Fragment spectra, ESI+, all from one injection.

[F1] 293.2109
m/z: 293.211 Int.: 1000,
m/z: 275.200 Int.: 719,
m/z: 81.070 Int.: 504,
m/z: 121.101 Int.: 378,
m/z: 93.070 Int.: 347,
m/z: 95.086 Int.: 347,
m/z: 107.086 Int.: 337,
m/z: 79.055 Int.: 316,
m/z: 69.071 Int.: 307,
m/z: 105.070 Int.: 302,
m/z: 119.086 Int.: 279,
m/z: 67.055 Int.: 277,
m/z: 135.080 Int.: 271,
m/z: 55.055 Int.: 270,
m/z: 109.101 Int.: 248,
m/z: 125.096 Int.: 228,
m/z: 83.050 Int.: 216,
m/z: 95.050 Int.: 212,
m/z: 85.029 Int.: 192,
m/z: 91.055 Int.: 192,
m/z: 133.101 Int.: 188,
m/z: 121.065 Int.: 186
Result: Ion formula C18H29O3+; adduct and structure open. (p = 0.99). Collision energy 27.5.
Assigned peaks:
55.055 C4H7+
67.055 C5H7+
69.071 C5H9+
79.055 C6H7+
81.070 C6H9+
83.050 C5H7O+
85.029 C4H5O2+
91.055 C7H7+
93.070 C7H9+
95.050 C6H7O+
95.086 C7H11+
105.070 C8H9+
107.086 C8H11+
109.101 C8H13+
119.086 C9H11+
121.065 C8H9O+
121.101 C9H13+
125.096 C8H13O+
133.101 C10H13+
135.080 C9H11O+
275.200 C18H27O2+ (loss of H2O)
293.211 C18H29O3+ (precursor)

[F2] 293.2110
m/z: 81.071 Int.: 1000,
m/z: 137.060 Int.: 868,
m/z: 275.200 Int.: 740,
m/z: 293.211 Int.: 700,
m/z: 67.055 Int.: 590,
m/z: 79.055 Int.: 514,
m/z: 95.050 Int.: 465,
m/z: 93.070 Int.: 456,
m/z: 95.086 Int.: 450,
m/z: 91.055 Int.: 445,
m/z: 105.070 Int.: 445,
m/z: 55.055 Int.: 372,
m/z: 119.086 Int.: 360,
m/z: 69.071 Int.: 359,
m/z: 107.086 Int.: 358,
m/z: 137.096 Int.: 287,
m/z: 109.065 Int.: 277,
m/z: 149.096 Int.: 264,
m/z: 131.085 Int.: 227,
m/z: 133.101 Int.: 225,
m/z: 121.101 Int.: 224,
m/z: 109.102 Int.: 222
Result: Ion formula C18H29O3+; adduct and structure open. Class: Fatty Acyls. (p = 1.00). Collision energy 27.5.
Assigned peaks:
55.055 C4H7+
67.055 C5H7+
69.071 C5H9+
79.055 C6H7+
81.071 C6H9+
91.055 C7H7+
93.070 C7H9+
95.050 C6H7O+
95.086 C7H11+
105.070 C8H9+
107.086 C8H11+
109.065 C7H9O+
109.102 C8H13+
119.086 C9H11+
121.101 C9H13+
131.085 C10H11+
133.101 C10H13+
137.060 C8H9O2+
137.096 C9H13O+
149.096 C10H13O+
275.200 C18H27O2+ (loss of H2O)
293.211 C18H29O3+ (precursor)

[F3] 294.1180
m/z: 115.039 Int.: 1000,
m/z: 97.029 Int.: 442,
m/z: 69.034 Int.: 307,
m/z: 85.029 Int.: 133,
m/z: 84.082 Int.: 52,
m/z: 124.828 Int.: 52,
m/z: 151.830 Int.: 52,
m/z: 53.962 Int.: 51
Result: Ion C11H20NO8+, likely [M+NH4]+ of C11H16O8; structure open. (p = 1.00). Collision energy 27.5.
Possible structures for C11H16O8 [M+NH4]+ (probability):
Ranunculin, O=C1C=CC(COC2OC(CO)C(O)C(O)C2O)O1 (0.32)
O=C1OCC=C1COC1OC(CO)C(O)C(O)C1O (0.04)
Siphonoside, O=C1C=C(COC2OC(CO)C(O)C(O)C2O)CO1 (0.04)
CC1=CC(OC2OC(CO)C(O)C(O)C2O)OC1=O (in silico) (0.03)
other (0.57)
Assigned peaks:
69.034 C4H5O+
85.029 C4H5O2+
97.029 C5H5O2+
115.039 C5H7O3+

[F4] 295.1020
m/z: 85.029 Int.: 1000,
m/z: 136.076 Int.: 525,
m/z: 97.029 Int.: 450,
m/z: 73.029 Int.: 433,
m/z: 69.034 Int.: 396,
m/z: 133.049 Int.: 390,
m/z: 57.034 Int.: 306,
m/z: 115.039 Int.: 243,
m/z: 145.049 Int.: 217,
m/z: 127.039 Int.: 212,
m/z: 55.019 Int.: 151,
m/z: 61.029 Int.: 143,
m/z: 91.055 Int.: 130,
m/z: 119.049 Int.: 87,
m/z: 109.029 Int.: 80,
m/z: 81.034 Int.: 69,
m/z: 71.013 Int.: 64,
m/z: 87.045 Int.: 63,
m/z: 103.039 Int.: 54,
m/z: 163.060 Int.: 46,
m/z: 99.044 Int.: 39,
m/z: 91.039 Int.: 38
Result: Ion formula C11H19O9+; adduct and structure open. (p = 1.00). Collision energy 27.5.
Possible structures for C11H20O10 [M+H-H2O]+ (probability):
Vicianose, OC1COC(OCC2OC(O)C(O)C(O)C2O)C(O)C1O (0.15)
O=CC(O)C(O)C(O)COC1OC(CO)C(O)C(O)C1O (0.03)
other (0.82)
Assigned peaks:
55.019 C3H3O+
57.034 C3H5O+
61.029 C2H5O2+
69.034 C4H5O+
71.013 C3H3O2+
73.029 C3H5O2+
81.034 C5H5O+
85.029 C4H5O2+
87.045 C4H7O2+
91.055 C7H7+
97.029 C5H5O2+
103.039 C4H7O3+
109.029 C6H5O2+
115.039 C5H7O3+
119.049 C8H7O+
127.039 C6H7O3+
133.049 C5H9O4+
145.049 C6H9O4+
163.060 C6H11O5+

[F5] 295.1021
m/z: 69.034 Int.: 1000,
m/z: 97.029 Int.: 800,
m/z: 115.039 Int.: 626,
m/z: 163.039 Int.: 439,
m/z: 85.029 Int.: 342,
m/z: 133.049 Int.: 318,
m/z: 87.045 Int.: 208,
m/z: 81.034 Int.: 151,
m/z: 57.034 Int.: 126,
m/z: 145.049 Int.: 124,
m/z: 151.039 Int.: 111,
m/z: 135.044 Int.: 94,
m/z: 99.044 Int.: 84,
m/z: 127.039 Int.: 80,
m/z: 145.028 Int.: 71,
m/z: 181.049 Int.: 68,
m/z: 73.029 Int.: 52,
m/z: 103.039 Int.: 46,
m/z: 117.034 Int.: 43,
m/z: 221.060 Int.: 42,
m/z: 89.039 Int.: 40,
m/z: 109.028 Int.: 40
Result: Ion formula C11H19O9+; adduct and structure open. (p = 1.00). Collision energy 27.5.
Assigned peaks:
57.034 C3H5O+
69.034 C4H5O+
73.029 C3H5O2+
81.034 C5H5O+
85.029 C4H5O2+
87.045 C4H7O2+
89.039 C7H5+
97.029 C5H5O2+
99.044 C5H7O2+
103.039 C4H7O3+
109.028 C6H5O2+
115.039 C5H7O3+
117.034 C8H5O+
127.039 C6H7O3+
133.049 C5H9O4+
135.044 C8H7O2+
145.028 C9H5O2+
145.049 C6H9O4+
151.039 C8H7O3+
163.039 C9H7O3+
181.049 C9H9O4+

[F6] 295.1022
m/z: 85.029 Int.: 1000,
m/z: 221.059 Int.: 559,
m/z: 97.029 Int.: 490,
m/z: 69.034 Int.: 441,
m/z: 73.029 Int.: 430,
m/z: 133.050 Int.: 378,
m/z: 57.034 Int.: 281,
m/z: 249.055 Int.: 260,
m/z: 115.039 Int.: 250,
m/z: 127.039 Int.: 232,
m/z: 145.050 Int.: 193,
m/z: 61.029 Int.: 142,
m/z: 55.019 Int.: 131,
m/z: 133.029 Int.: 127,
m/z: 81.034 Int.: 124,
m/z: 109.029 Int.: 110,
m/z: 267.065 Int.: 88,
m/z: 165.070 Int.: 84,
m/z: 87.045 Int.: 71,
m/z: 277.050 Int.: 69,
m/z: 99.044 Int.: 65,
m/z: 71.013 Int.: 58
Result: Ion formula C11H19O9+; adduct and structure open. (p = 1.00). Collision energy 27.5.
Possible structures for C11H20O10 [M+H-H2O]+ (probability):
Vicianose, OC1COC(OCC2OC(O)C(O)C(O)C2O)C(O)C1O (0.15)
O=CC(O)C(O)C(O)COC1OC(CO)C(O)C(O)C1O (0.03)
other (0.82)
Assigned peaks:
55.019 C3H3O+
57.034 C3H5O+
61.029 C2H5O2+
69.034 C4H5O+
71.013 C3H3O2+
73.029 C3H5O2+
81.034 C5H5O+
85.029 C4H5O2+
87.045 C4H7O2+
97.029 C5H5O2+
99.044 C5H7O2+
109.029 C6H5O2+
115.039 C5H7O3+
127.039 C6H7O3+
133.029 C8H5O2+
133.050 C5H9O4+
145.050 C6H9O4+

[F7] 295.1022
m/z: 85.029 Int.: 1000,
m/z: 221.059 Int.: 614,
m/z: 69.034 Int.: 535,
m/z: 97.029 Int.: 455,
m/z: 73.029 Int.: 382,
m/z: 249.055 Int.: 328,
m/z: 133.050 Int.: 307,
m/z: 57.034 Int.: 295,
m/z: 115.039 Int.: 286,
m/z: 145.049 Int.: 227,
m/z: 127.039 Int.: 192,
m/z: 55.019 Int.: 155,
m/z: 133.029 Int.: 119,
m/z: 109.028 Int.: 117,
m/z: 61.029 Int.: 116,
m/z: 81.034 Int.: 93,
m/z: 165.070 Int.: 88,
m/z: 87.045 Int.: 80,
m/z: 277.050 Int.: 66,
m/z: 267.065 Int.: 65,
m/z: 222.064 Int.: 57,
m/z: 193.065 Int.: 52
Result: Ion formula C11H19O9+; adduct and structure open. (p = 1.00). Collision energy 27.5.
Possible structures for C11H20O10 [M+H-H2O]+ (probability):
Vicianose, OC1COC(OCC2OC(O)C(O)C(O)C2O)C(O)C1O (0.15)
O=CC(O)C(O)C(O)COC1OC(CO)C(O)C(O)C1O (0.03)
other (0.82)
Assigned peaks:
55.019 C3H3O+
57.034 C3H5O+
61.029 C2H5O2+
69.034 C4H5O+
73.029 C3H5O2+
81.034 C5H5O+
85.029 C4H5O2+
87.045 C4H7O2+
97.029 C5H5O2+
109.028 C6H5O2+
115.039 C5H7O3+
127.039 C6H7O3+
133.029 C8H5O2+
133.050 C5H9O4+
145.049 C6H9O4+

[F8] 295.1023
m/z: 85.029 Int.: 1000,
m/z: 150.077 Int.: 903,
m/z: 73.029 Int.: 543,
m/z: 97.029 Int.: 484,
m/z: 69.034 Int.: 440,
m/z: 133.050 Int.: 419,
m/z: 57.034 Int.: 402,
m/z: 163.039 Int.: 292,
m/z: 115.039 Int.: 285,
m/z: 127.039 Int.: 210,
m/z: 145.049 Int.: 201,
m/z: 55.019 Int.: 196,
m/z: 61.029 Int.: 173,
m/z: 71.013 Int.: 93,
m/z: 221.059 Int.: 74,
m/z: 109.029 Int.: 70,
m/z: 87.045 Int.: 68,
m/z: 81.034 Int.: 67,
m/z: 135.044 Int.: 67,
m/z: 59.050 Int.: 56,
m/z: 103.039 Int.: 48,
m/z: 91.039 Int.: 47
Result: Ion formula C11H19O9+; adduct and structure open. (p = 0.99). Collision energy 27.5.
Assigned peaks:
55.019 C3H3O+
57.034 C3H5O+
59.050 C3H7O+
61.029 C2H5O2+
69.034 C4H5O+
71.013 C3H3O2+
73.029 C3H5O2+
81.034 C5H5O+
85.029 C4H5O2+
87.045 C4H7O2+
91.039 C3H7O3+
97.029 C5H5O2+
103.039 C4H7O3+
109.029 C6H5O2+
115.039 C5H7O3+
127.039 C6H7O3+
133.050 C5H9O4+
135.044 C8H7O2+
145.049 C6H9O4+
163.039 C9H7O3+

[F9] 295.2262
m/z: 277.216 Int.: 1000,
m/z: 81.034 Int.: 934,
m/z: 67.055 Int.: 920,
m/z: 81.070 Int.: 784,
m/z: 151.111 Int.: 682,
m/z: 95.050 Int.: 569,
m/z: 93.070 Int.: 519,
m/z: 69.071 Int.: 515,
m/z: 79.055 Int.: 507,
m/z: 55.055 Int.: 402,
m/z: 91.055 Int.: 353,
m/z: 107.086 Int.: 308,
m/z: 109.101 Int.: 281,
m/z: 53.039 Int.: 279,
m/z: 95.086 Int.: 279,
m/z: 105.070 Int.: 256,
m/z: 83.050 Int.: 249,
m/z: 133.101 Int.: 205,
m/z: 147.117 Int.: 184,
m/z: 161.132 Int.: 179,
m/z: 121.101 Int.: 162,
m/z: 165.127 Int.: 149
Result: Ion formula C18H31O3+; adduct and structure open. (p = 1.00). Collision energy 27.5.
Assigned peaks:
53.039 C4H5+
55.055 C4H7+
67.055 C5H7+
69.071 C5H9+
79.055 C6H7+
81.034 C5H5O+
81.070 C6H9+
83.050 C5H7O+
91.055 C7H7+
93.070 C7H9+
95.050 C6H7O+
95.086 C7H11+
105.070 C8H9+
107.086 C8H11+
109.101 C8H13+
121.101 C9H13+
133.101 C10H13+
147.117 C11H15+
151.111 C10H15O+
161.132 C12H17+
165.127 C11H17O+
277.216 C18H29O2+ (loss of H2O)

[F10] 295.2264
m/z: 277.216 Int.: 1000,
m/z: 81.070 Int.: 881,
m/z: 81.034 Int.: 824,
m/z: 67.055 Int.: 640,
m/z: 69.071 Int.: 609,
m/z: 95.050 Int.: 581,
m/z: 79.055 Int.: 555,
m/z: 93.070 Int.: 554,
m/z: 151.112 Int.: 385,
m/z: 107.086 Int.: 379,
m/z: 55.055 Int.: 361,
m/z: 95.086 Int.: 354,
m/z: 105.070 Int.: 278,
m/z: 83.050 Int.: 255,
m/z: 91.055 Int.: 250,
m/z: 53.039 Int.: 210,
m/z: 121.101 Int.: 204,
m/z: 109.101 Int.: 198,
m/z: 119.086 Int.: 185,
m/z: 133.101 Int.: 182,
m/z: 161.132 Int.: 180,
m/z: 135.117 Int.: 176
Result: Ion formula C18H31O3+; adduct and structure open. (p = 1.00). Collision energy 27.5.
Assigned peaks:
53.039 C4H5+
55.055 C4H7+
67.055 C5H7+
69.071 C5H9+
79.055 C6H7+
81.034 C5H5O+
81.070 C6H9+
83.050 C5H7O+
91.055 C7H7+
93.070 C7H9+
95.050 C6H7O+
95.086 C7H11+
105.070 C8H9+
107.086 C8H11+
109.101 C8H13+
119.086 C9H11+
121.101 C9H13+
133.101 C10H13+
135.117 C10H15+
151.112 C10H15O+
161.132 C12H17+
277.216 C18H29O2+ (loss of H2O)

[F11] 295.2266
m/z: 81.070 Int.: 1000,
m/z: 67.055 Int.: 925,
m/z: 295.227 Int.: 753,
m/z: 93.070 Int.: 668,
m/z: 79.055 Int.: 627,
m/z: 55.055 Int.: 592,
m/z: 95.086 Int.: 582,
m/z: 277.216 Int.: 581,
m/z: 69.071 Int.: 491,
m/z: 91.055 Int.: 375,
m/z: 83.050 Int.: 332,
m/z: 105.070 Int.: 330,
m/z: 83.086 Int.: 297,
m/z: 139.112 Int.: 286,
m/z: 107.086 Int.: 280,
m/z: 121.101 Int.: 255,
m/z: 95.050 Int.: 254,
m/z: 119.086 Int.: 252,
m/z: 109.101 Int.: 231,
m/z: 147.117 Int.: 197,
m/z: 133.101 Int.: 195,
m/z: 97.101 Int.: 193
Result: Ion formula C18H31O3+; adduct and structure open. (p = 1.00). Collision energy 27.5.
Assigned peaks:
55.055 C4H7+
67.055 C5H7+
69.071 C5H9+
79.055 C6H7+
81.070 C6H9+
83.050 C5H7O+
83.086 C6H11+
91.055 C7H7+
93.070 C7H9+
95.050 C6H7O+
95.086 C7H11+
97.101 C7H13+
105.070 C8H9+
107.086 C8H11+
109.101 C8H13+
119.086 C9H11+
121.101 C9H13+
133.101 C10H13+
139.112 C9H15O+
147.117 C11H15+
277.216 C18H29O2+ (loss of H2O)
295.227 C18H31O3+ (precursor)

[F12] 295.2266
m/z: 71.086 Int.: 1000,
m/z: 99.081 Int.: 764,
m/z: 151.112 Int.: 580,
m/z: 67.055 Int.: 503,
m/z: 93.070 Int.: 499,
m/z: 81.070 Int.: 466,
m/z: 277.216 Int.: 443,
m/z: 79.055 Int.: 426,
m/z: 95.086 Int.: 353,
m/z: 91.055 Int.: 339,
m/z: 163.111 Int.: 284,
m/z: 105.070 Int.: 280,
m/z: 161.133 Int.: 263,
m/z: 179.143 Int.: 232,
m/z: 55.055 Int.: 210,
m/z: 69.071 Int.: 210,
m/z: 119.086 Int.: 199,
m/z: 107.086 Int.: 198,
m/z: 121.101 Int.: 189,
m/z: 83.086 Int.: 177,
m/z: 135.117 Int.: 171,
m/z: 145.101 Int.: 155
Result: Ion formula C18H31O3+; adduct and structure open. (p = 1.00). Collision energy 27.5.
Assigned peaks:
55.055 C4H7+
67.055 C5H7+
69.071 C5H9+
71.086 C5H11+
79.055 C6H7+
81.070 C6H9+
83.086 C6H11+
91.055 C7H7+
93.070 C7H9+
95.086 C7H11+
99.081 C6H11O+
105.070 C8H9+
107.086 C8H11+
119.086 C9H11+
121.101 C9H13+
135.117 C10H15+
145.101 C11H13+
151.112 C10H15O+
161.133 C12H17+
163.111 C11H15O+
179.143 C12H19O+
277.216 C18H29O2+ (loss of H2O)

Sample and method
Organism listed for the study: Clematis chinensis
Instrument: Q Exactive
Dataset: Reference metabolome of Clematis chinensis, several tissues, redundant spectra removed
